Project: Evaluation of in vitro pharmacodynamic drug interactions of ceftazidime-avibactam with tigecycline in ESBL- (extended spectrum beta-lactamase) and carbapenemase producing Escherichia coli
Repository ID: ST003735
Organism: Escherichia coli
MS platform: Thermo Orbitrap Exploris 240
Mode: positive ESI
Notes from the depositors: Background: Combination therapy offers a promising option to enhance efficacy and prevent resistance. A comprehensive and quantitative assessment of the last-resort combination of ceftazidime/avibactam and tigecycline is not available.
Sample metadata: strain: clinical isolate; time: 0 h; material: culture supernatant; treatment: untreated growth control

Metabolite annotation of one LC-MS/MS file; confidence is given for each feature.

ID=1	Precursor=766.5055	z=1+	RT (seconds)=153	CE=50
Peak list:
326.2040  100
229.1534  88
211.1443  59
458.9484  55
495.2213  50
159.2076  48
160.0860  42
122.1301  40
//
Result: Unknown.

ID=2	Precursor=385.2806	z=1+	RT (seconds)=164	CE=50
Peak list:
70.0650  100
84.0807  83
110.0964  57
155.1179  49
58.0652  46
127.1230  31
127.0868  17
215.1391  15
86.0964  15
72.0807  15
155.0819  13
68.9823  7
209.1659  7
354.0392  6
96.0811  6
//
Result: Ion formula probably C19H37N4O4+. (p = 0.53).
Annotated peaks: m/z 58.0652 C3H8N+; m/z 70.0650 C4H8N+; m/z 72.0807 C4H10N+; m/z 84.0807 C5H10N+; m/z 86.0964 C5H12N+; m/z 96.0811 C6H10N+; m/z 110.0964 C7H12N+; m/z 127.0868 C6H11N2O+; m/z 127.1230 C7H15N2+; m/z 155.0819 C7H11N2O2+; m/z 155.1179 C8H15N2O+; m/z 215.1391 C10H19N2O3+

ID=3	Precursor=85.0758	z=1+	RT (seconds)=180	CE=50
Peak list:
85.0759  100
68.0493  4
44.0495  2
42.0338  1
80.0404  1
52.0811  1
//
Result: Composition C4H9N2+; not identified further. (p = 1.00).
Annotated peaks: m/z 42.0338 C2H4N+ (C2H5N lost); m/z 44.0495 C2H6N+ (C2H3N lost); m/z 68.0493 C4H6N+ (NH3 lost); m/z 85.0759 precursor

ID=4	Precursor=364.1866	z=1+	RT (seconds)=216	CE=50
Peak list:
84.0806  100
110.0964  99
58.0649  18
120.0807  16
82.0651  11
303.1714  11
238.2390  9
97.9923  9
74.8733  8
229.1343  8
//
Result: Likely formula C18H25N3O5 ([M+H]+, ion C18H26N3O5+). Class: Carboxylic acids and derivatives. (p = 0.95).
Annotated peaks: m/z 58.0649 C3H8N+; m/z 82.0651 C5H8N+; m/z 84.0806 C5H10N+; m/z 110.0964 C7H12N+; m/z 120.0807 C8H10N+; m/z 229.1343 C14H17N2O+
Ranked candidates for C18H25N3O5 [M+H]+: Libenzapril, NCCCCC(NC1CCc2ccccc2N(CC(=O)O)C1=O)C(=O)O: 19%; none of these: 81%

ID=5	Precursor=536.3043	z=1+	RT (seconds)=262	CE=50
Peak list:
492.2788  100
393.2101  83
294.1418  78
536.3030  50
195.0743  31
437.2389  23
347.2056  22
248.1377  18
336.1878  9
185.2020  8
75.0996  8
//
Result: Likely formula C24H43N5O7 ([M+Na]+, ion C24H43N5NaO7+). Class: Polypeptides. (p = 0.95).
Annotated peaks: m/z 185.2020 C11H25N2+; m/z 195.0743 C7H12N2NaO3+; m/z 294.1418 C12H21N3NaO4+; m/z 336.1878 C12H26N5O6+; m/z 393.2101 C17H30N4NaO5+; m/z 437.2389 C21H33N4O6+ (C3H10NNaO lost); m/z 492.2788 C22H39N5NaO6+ (C2H4O lost); m/z 536.3030 precursor
Ranked candidates for C24H43N5O7 [M+Na]+: CC(C)C(N)C(=O)N1CCCC1C(=O)NC(C(=O)NC(C(=O)NC(C(=O)O)C(C)C)C(C)C)C(C)O (in silico): 8%; CC(C)C(NC(=O)C(NC(=O)C(NC(=O)C(NC(=O)C1CCCN1)C(C)O)C(C)C)C(C)C)C(=O)O (in silico): 8%; none of these: 84%

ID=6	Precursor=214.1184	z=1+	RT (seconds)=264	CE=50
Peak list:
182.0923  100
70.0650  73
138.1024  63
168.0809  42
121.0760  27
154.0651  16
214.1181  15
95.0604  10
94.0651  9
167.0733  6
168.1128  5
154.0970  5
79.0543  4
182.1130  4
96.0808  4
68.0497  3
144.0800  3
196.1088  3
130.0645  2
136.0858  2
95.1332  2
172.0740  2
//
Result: Likely formula C9H15N3O3 ([M+H]+, ion C9H16N3O3+). (p = 0.87).
Annotated peaks: m/z 70.0650 C4H8N+; m/z 94.0651 C6H8N+; m/z 95.0604 C5H7N2+; m/z 121.0760 C7H9N2+ (C2H7NO3 lost); m/z 138.1024 C7H12N3+ (C2H4O3 lost); m/z 154.0970 C7H12N3O+ (C2H4O2 lost); m/z 168.1128 C8H14N3O+ (CH2O2 lost); m/z 182.0923 C8H12N3O2+ (CH4O lost); m/z 214.1181 precursor

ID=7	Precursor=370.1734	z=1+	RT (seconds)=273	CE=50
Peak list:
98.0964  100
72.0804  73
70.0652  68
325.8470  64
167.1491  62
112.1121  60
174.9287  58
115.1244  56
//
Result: Likely formula C15H29N3O5 ([M+K]+, ion C15H29KN3O5+). This ion alone may not settle the call. (p = 0.91).
Annotated peaks: m/z 70.0652 C4H8N+; m/z 72.0804 C4H10N+; m/z 98.0964 C6H12N+; m/z 112.1121 C7H14N+

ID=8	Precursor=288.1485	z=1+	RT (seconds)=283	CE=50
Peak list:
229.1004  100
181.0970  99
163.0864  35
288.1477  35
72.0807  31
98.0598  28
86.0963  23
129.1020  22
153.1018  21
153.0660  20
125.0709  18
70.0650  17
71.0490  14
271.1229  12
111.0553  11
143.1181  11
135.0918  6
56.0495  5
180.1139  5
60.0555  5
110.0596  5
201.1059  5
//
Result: Likely formula C11H21N5O2S ([M+H]+, ion C11H22N5O2S+). Class: Carboximidic acids and derivatives. (p = 0.92).
Annotated peaks: m/z 56.0495 C3H6N+; m/z 70.0650 C4H8N+; m/z 71.0490 C4H7O+; m/z 72.0807 C4H10N+; m/z 86.0963 C5H12N+; m/z 98.0598 C5H8NO+; m/z 110.0596 C6H8NO+; m/z 111.0553 C5H7N2O+; m/z 125.0709 C6H9N2O+; m/z 129.1020 C6H13N2O+; m/z 135.0918 C8H11N2+; m/z 143.1181 C7H15N2O+; m/z 153.0660 C7H9N2O2+; m/z 153.1018 C8H13N2O+; m/z 163.0864 C9H11N2O+; m/z 180.1139 C9H14N3O+; m/z 181.0970 C9H13N2O2+; m/z 201.1059 C9H17N2OS+ (C2H5N3O lost); m/z 229.1004 C10H17N2O2S+ (CH5N3 lost); m/z 271.1229 C11H19N4O2S+ (NH3 lost); m/z 288.1477 precursor
Ranked candidates for C11H21N5O2S [M+H]+: CSCCC1NC(=O)C(CCCNC(=N)N)NC1=O (in silico): 22%; none of these: 78%

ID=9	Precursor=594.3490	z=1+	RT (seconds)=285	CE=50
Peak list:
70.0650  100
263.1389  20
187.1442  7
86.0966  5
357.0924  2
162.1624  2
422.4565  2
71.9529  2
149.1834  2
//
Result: Ion formula probably C29H48N5O8+. (p = 0.76).
Annotated peaks: m/z 70.0650 C4H8N+; m/z 86.0966 C5H12N+; m/z 187.1442 C9H19N2O2+; m/z 263.1389 C14H19N2O3+

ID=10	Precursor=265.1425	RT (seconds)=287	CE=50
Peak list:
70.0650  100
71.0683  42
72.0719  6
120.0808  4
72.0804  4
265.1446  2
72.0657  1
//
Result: Not annotated.

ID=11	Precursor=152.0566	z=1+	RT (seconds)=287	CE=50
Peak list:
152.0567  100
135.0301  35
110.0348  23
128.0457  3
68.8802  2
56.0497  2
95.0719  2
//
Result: Composition C5H6N5O+; not identified further. (p = 1.00).
Annotated peaks: m/z 56.0497 C3H6N+ (C2N4O lost); m/z 110.0348 C4H4N3O+ (CH2N2 lost); m/z 135.0301 C5H3N4O+ (NH3 lost); m/z 152.0567 precursor

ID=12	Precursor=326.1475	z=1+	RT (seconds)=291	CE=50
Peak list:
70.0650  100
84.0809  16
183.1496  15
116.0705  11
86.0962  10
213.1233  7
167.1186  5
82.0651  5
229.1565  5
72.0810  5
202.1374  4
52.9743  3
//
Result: Likely formula C13H25N3O4 ([M+K]+, ion C13H25KN3O4+). This ion alone may not settle the call. (p = 0.92).
Annotated peaks: m/z 70.0650 C4H8N+; m/z 72.0810 C4H10N+; m/z 82.0651 C5H8N+; m/z 84.0809 C5H10N+; m/z 86.0962 C5H12N+; m/z 116.0705 C5H10NO2+; m/z 183.1496 C10H19N2O+; m/z 213.1233 C10H17N2O3+

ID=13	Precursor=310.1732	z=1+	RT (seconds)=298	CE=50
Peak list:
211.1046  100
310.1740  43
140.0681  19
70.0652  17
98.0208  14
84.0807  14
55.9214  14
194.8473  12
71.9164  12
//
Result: Likely formula C13H25N3O4 ([M+Na]+, ion C13H25N3NaO4+). (p = 0.95).
Annotated peaks: m/z 70.0652 C4H8N+; m/z 84.0807 C5H10N+; m/z 98.0208 C2H5NNaO2+; m/z 140.0681 C5H11NNaO2+; m/z 211.1046 C8H16N2NaO3+ (C5H9NO lost); m/z 310.1740 precursor

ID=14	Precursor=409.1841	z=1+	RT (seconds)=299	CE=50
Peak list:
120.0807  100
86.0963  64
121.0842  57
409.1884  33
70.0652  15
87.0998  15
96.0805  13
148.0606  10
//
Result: Likely formula C17H30N4O5 ([M+K]+, ion C17H30KN4O5+). This ion alone may not settle the call. (p = 0.91).
Annotated peaks: m/z 70.0652 C4H8N+; m/z 86.0963 C5H12N+; m/z 96.0805 C6H10N+; m/z 120.0807 C8H10N+; m/z 148.0606 C5H10NO4+; m/z 409.1884 precursor

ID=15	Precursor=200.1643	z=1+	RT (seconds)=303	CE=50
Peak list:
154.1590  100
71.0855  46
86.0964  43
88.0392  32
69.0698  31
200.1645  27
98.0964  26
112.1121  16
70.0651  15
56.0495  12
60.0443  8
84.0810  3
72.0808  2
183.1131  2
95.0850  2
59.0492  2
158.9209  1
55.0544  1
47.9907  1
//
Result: Level 3: related to the [M+H]+ ion of 2-methyl-2-(piperidin-1-yl)propanoic acid, CC(C)(C(=O)O)N1CCCCC1, with +C2H4 (+28.0313 Da). (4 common, 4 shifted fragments) So [M+H]+ of C11H21NO2. The formula is firmer than the structure.
Annotated peaks: m/z 56.0495 C3H6N+; m/z 59.0492 C3H7O+; m/z 69.0698 C5H9+; m/z 70.0651 C4H8N+; m/z 72.0808 C4H10N+; m/z 84.0810 C5H10N+; m/z 86.0964 C5H12N+; m/z 98.0964 C6H12N+; m/z 112.1121 C7H14N+ (C4H8O2 lost); m/z 154.1590 C10H20N+ (CH2O2 lost); m/z 200.1645 precursor

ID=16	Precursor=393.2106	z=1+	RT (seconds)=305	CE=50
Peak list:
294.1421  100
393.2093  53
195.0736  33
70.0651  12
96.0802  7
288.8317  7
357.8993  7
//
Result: Likely formula C17H30N4O5 ([M+Na]+, ion C17H30N4NaO5+). (p = 0.98).
Annotated peaks: m/z 70.0651 C4H8N+; m/z 96.0802 C6H10N+; m/z 195.0736 C7H12N2NaO3+; m/z 294.1421 C12H21N3NaO4+ (C5H9NO lost); m/z 393.2093 precursor
Ranked candidates for C17H30N4O5 [M+Na]+: CC(C)C(NC(=O)C(NC(=O)C1CCCN1C(=O)CN)C(C)C)C(=O)O (in silico): 6%; CC(C)C(NC(=O)C(NC(=O)CNC(=O)C1CCCN1)C(C)C)C(=O)O (in silico): 6%; CC(C)C(N)C(=O)N1CCCC1C(=O)NCC(=O)NC(C(=O)O)C(C)C: 6%; none of these: 82%

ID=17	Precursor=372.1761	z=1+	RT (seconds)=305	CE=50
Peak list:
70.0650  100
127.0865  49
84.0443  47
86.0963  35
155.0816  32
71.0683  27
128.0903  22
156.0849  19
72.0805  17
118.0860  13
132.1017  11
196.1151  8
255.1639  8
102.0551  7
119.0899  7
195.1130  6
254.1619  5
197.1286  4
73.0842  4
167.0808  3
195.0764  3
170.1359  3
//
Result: Composition C16H26N3O7+; not identified further. (p = 0.95).
Annotated peaks: m/z 70.0650 C4H8N+; m/z 72.0805 C4H10N+; m/z 84.0443 C4H6NO+; m/z 86.0963 C5H12N+; m/z 102.0551 C4H8NO2+; m/z 118.0860 C5H12NO2+; m/z 127.0865 C6H11N2O+; m/z 132.1017 C6H14NO2+; m/z 155.0816 C7H11N2O2+; m/z 195.1130 C10H15N2O2+

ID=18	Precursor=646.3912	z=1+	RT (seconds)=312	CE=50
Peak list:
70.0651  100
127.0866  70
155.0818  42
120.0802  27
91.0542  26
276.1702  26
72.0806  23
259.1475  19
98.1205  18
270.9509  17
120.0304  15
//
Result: Composition C32H52N7O7+; not identified further. (p = 0.90).
Annotated peaks: m/z 70.0651 C4H8N+; m/z 72.0806 C4H10N+; m/z 91.0542 C7H7+; m/z 120.0802 C8H10N+; m/z 127.0866 C6H11N2O+; m/z 155.0818 C7H11N2O2+; m/z 259.1475 C20H19+; m/z 276.1702 C15H22N3O2+

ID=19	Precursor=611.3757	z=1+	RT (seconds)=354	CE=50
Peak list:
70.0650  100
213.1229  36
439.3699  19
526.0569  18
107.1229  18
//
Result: Unassigned.

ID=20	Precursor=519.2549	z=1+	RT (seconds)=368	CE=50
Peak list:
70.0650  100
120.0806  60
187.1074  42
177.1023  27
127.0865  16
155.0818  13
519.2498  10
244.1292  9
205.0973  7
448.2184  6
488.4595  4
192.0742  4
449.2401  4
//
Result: Likely formula C24H34N6O7 ([M+H]+, ion C24H35N6O7+). (p = 0.98).
Annotated peaks: m/z 70.0650 C4H8N+; m/z 120.0806 C8H10N+; m/z 127.0865 C6H11N2O+; m/z 155.0818 C7H11N2O2+; m/z 177.1023 C10H13N2O+; m/z 187.1074 C8H15N2O3+; m/z 205.0973 C11H13N2O2+; m/z 244.1292 C10H18N3O4+; m/z 448.2184 C21H30N5O6+ (C3H5NO lost); m/z 519.2498 precursor

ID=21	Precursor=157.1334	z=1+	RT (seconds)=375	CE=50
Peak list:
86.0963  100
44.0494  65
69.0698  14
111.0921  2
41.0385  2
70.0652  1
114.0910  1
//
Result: Likely formula C8H16N2O ([M+H]+, ion C8H17N2O+). (p = 0.88).
Annotated peaks: m/z 44.0494 C2H6N+; m/z 69.0698 C5H9+ (C3H8N2O lost); m/z 86.0963 C5H12N+ (C3H5NO lost)
Ranked candidates for C8H16N2O [M+H]+: 2-amino-N-cyclopentylpropanamide, CC(N)C(=O)NC1CCCC1: 6%; 2-amino-1-piperidin-1-ylpropan-1-one, CC(N)C(=O)N1CCCCC1: 4%; none of these: 90%

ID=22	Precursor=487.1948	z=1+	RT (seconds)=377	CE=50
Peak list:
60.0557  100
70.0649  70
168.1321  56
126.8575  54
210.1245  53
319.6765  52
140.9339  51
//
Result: Likely formula C22H32N4O6 ([M+K]+, ion C22H32KN4O6+). This ion alone may not settle the call. (p = 0.90).
Annotated peaks: m/z 70.0649 C4H8N+

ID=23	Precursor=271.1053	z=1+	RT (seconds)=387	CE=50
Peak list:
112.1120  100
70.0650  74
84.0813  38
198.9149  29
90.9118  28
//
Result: Likely formula C10H20N2O4 ([M+K]+, ion C10H20KN2O4+). This ion alone may not settle the call. (p = 0.91).
Annotated peaks: m/z 70.0650 C4H8N+; m/z 84.0813 C5H10N+; m/z 112.1120 C7H14N+

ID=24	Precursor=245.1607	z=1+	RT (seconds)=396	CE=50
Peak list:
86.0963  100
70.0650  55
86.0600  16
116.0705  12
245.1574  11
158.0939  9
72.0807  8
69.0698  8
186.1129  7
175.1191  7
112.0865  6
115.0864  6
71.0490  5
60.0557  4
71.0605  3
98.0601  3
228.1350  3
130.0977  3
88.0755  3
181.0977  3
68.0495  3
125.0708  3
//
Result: Likely formula C10H20N4O3 ([M+H]+, ion C10H21N4O3+). (p = 0.95).
Annotated peaks: m/z 69.0698 C5H9+; m/z 70.0650 C4H8N+; m/z 71.0490 C4H7O+; m/z 72.0807 C4H10N+; m/z 86.0600 C4H8NO+; m/z 86.0963 C5H12N+; m/z 112.0865 C5H10N3+; m/z 115.0864 C5H11N2O+; m/z 116.0705 C5H10NO2+; m/z 175.1191 C6H15N4O2+ (C4H6O lost); m/z 186.1129 C9H16NO3+ (CH5N3 lost)

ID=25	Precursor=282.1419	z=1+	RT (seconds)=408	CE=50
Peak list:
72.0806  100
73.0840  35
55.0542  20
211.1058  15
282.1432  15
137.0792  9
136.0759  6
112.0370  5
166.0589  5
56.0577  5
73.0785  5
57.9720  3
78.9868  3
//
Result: Likely formula C11H21N3O4 ([M+Na]+, ion C11H21N3NaO4+). This ion alone may not settle the call. (p = 0.93).
Annotated peaks: m/z 55.0542 C4H7+; m/z 72.0806 C4H10N+; m/z 112.0370 C3H7NNaO2+; m/z 136.0759 C8H10NO+; m/z 166.0589 C5H9N3NaO2+; m/z 211.1058 C8H16N2NaO3+ (C3H5NO lost); m/z 282.1432 precursor
